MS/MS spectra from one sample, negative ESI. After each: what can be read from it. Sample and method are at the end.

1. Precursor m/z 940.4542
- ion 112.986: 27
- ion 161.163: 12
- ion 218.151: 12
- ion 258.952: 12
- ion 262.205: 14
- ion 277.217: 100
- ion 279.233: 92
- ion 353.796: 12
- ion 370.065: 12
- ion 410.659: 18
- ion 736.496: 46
No annotation. It comes off at 597 s. Collision energy 30.

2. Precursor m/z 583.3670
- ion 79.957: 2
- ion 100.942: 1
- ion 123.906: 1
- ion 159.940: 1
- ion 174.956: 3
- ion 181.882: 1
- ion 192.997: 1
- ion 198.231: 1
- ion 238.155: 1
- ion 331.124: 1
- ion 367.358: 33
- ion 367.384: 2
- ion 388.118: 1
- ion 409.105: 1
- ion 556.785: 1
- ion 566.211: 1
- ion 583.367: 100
Unknown. It comes off at 598 s. Collision energy 30.

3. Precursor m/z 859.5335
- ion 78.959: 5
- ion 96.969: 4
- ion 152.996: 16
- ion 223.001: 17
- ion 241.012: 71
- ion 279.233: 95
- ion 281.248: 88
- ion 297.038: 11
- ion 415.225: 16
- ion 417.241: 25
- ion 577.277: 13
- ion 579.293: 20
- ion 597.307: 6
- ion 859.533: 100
Head-group and chain ions give phosphatidylinositol: PI 18:1_18:2, C45H81O13P, [M-H]-. It comes off at 598 s. Collision energy 30.
Peaks: 78.959 = O3P- | 152.996 = C3H6O5P- | 223.001 = C6H8O7P- | 241.012 = C6H10O8P- | 279.233 = C18H31O2- | 281.248 = C18H33O2- | 297.038 = C9H14O9P- | 415.225 = C21H36O6P- | 577.277 = C27H46O11P- | 579.293 = C27H48O11P- | 597.307 = C27H50O12P- | 859.533 = precursor

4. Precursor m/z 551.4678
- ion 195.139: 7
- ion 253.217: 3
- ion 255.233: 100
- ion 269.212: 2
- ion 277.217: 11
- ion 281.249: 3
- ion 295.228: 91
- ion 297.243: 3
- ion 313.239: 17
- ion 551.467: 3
The ion is C34H63O5-. It comes off at 598 s. Collision energy 30.
Peaks: 195.139 = C12H19O2- | 255.233 = C16H31O2- | 277.217 = C18H29O2- | 295.228 = C18H31O3- | 313.239 = C18H33O4- | 551.467 = precursor

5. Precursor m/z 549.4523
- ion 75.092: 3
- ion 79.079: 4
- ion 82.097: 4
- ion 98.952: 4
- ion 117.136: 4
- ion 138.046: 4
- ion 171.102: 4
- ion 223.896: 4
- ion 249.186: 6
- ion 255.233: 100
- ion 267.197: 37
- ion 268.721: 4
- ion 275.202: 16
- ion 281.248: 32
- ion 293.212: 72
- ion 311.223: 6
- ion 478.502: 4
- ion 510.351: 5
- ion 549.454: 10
The ion is C34H61O5-. It comes off at 599 s. Collision energy 30.
Peaks: 171.102 = C9H15O3- | 249.186 = C16H25O2- | 255.233 = C16H31O2- | 267.197 = C16H27O3- | 275.202 = C18H27O2- | 281.248 = C18H33O2- | 293.212 = C18H29O3- | 311.223 = C18H31O4- | 549.454 = precursor

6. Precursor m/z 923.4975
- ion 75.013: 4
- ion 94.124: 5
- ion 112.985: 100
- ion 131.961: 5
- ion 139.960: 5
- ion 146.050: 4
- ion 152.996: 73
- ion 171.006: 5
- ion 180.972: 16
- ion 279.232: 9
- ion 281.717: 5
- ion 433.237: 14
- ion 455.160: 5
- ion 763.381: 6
Not annotated. It comes off at 599 s. Collision energy 30.

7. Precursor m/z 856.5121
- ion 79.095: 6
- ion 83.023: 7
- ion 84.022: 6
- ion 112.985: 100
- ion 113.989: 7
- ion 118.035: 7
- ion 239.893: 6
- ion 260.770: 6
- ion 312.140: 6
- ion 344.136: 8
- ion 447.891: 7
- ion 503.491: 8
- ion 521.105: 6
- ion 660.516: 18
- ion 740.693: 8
No annotation. It comes off at 599 s. Collision energy 30.

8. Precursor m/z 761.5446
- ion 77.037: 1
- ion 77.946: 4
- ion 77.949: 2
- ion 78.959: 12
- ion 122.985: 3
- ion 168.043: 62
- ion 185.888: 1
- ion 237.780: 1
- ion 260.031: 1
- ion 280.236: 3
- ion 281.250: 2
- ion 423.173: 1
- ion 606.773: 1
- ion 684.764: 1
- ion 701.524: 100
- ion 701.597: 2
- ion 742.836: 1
C40H78N2O9P-; most likely C39H77N2O7P as [M+HCOO]-. No structure assigned. Class: Sphingolipids. It comes off at 600 s. Collision energy 30.
Peaks: 78.959 = O3P- | 168.043 = C4H11NO4P- | 701.524 = C38H74N2O7P- (loss of C2H4O2)

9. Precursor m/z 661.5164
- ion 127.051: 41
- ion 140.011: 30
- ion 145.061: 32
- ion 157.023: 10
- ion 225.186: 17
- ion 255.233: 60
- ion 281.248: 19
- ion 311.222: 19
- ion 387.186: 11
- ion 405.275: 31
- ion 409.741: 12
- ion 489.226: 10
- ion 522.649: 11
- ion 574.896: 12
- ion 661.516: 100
C39H69N2O6-; most likely C39H70N2O6 as [M-H]-. No structure assigned. Class: Carboxylic acids and derivatives. It comes off at 601 s. Collision energy 30.
Possible structures for C39H70N2O6 [M-H]- (probability): CCCCCC=CCC=CC(CCCCCCC(=O)NC(CCC(N)=O)C(=O)O)OC(=O)CCCCCCCCCCCCCCC (in silico) 20% | not listed 80%
Peaks: 127.051 = C5H7N2O2- | 140.011 = C6H4O4-• | 145.061 = C5H9N2O3- | 225.186 = C14H25O2- | 255.233 = C16H31O2- | 281.248 = C18H33O2- | 311.222 = C18H31O4- | 405.275 = C23H37N2O4- | 661.516 = precursor

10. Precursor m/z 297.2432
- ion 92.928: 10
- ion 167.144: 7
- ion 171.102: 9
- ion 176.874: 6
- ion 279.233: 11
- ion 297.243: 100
The ion is C18H33O3-. May be an in-source fragment. It comes off at 601 s. Collision energy 30.
Peaks: 167.144 = C11H19O- | 171.102 = C9H15O3- | 279.233 = C18H31O2- (loss of H2O) | 297.243 = precursor

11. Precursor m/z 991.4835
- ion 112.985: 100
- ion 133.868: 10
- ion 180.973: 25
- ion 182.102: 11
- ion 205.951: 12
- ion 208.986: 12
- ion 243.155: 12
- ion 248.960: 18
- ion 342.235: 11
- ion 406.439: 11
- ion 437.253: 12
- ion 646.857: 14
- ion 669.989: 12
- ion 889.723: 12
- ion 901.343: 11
No confident match or formula. It comes off at 601 s. Collision energy 30.

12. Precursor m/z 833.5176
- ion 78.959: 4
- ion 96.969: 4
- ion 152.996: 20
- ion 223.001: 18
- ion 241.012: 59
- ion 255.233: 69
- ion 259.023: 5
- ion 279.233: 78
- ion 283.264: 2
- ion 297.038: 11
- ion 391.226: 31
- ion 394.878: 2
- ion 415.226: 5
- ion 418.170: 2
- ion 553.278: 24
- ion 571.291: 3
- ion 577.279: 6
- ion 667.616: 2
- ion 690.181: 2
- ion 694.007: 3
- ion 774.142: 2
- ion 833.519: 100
PI 16:0_18:2, C43H79O13P, [M-H]-; phosphatidylinositol by its class-specific fragments. Double-bond positions are not determined. It comes off at 602 s. Collision energy 30.
Peaks: 78.959 = O3P- | 96.969 = H2O4P- | 152.996 = C3H6O5P- | 223.001 = C6H8O7P- | 241.012 = C6H10O8P- | 255.233 = C16H31O2- | 259.023 = C6H12O9P- | 279.233 = C18H31O2- | 297.038 = C9H14O9P- | 553.278 = C25H46O11P- | 577.279 = C27H46O11P- | 833.519 = precursor

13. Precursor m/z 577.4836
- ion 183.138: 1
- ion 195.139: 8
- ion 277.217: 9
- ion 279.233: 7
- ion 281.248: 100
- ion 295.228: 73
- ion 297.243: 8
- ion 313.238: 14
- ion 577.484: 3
The ion is C36H65O5-. It comes off at 602 s. Collision energy 30.
Peaks: 195.139 = C12H19O2- | 277.217 = C18H29O2- | 279.233 = C18H31O2- | 281.248 = C18H33O2- | 295.228 = C18H31O3- | 297.243 = C18H33O3- | 313.238 = C18H33O4- | 577.484 = precursor

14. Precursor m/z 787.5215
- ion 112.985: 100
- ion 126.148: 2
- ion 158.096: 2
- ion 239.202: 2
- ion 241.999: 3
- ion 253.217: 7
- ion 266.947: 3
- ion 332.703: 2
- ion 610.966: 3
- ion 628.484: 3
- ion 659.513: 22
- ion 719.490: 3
The ion is C39H77N2NaO10P-. Another ion of the same compound would help confirm this. It comes off at 602 s. Collision energy 30.
Peaks: 112.985 = C2H2NaO4- | 253.217 = C16H29O2-

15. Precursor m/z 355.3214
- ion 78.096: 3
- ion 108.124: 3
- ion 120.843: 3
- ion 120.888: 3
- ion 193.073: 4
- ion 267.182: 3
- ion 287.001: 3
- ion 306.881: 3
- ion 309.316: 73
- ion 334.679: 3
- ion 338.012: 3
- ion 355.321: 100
The ion is C22H43O3-. It comes off at 603 s. Collision energy 30.
Peaks: 309.316 = C21H41O- (loss of CH2O2) | 355.321 = precursor

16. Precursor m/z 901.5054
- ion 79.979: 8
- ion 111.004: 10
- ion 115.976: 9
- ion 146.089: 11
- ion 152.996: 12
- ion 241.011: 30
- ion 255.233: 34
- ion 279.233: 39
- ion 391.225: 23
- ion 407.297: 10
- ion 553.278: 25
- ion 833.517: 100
The ion is C44H79NaO15P-. Class: Glycerophospholipids. Another ion of the same compound would help confirm this. It comes off at 603 s. Collision energy 30.
Peaks: 255.233 = C16H31O2- | 279.233 = C18H31O2- | 407.297 = C28H39O2-

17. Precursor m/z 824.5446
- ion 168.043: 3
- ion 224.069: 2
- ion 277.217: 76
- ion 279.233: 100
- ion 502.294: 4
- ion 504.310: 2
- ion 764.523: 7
Fragments are those of a phosphatidylcholine. Mass fits PC 18:2_18:3, C44H78NO8P, as [M+HCOO]-. Chain lengths come from the fragments; sn-positions and double-bond positions are open. It comes off at 603 s. Collision energy 30.
Peaks: 277.217 = C18H29O2- | 279.233 = C18H31O2- | 764.523 = C43H75NO8P- (loss of C2H4O2)

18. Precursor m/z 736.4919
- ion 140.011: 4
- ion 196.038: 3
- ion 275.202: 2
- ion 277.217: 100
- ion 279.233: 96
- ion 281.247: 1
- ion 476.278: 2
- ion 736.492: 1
Fragments are those of a phosphatidylethanolamine. Mass fits PE 18:2_18:3, C41H72NO8P, as [M-H]-. It comes off at 604 s. Collision energy 30.
Peaks: 277.217 = C18H29O2- | 279.233 = C18H31O2- | 736.492 = precursor

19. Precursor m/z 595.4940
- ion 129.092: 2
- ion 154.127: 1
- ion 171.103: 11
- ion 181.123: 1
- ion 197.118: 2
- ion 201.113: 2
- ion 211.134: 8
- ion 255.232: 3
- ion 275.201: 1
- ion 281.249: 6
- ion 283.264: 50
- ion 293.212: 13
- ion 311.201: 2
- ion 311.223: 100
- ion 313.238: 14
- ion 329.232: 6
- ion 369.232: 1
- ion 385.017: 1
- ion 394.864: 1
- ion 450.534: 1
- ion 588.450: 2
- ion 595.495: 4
The ion is C36H67O6-. Class: Fatty Acyls. It comes off at 604 s. Collision energy 30.
Peaks: 171.103 = C9H15O3- | 211.134 = C12H19O3- | 281.249 = C18H33O2- | 283.264 = C18H35O2- | 293.212 = C18H29O3- | 311.223 = C18H31O4- | 313.238 = C18H33O4- | 329.232 = C18H33O5- | 595.495 = precursor

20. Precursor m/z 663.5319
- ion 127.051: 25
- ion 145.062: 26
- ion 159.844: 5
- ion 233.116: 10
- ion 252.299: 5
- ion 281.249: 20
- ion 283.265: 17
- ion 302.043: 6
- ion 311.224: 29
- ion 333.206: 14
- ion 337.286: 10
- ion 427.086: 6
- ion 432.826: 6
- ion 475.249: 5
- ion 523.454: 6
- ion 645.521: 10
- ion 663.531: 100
C39H71N2O6-; most likely C39H72N2O6 as [M-H]-. No structure assigned. It comes off at 605 s. Collision energy 30.
Possible structures for C39H72N2O6 [M-H]- (probability): CCCCCCCCC=CCCCCCCCC(=O)OC(CCCCCCCC)CCCCCCC(=O)NC(CCC(N)=O)C(=O)O (in silico) 7% | CCCCCCCCC=CCCCCCCCC(=O)OCCCCCCCCCCCCCCCC(=O)NC(CCC(N)=O)C(=O)O (in silico) 5% | CCCCCCCCC=CCCCCCCCC(=O)OC(CCCCCCCCC)CCCCCC(=O)NC(CCC(N)=O)C(=O)O (in silico) 4% | not listed 84%
Peaks: 127.051 = C5H7N2O2- | 145.062 = C5H9N2O3- | 281.249 = C18H33O2- | 283.265 = C18H35O2- | 311.224 = C18H31O4- | 333.206 = C20H29O4- | 337.286 = C20H37N2O2- | 523.454 = C36H59O2- | 645.521 = C39H69N2O5- (loss of H2O) | 663.531 = precursor

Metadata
Organism: Helicoverpa armigera
Acquired on: Thermo Fusion Tribrid Orbitrap
Preparation in this study: Lipids extracted from whole larvae with MTBE/methanol/water (Matyash); reversed-phase UPLC, Orbitrap Fusion Tribrid, ESI positive and negative modes, MS1 120,000 resolution, data-dependent MS/MS.
Sample: treatment: artificial diet (control); method: negative mode; material: whole larvae; time: late response (48 h); medium: artificial diet
Study: Metabolic and Lipidomic Trade-offs in Helicoverpa armigera: Dynamics Under Plant Protease Inhibitor-Induced Stress
Repository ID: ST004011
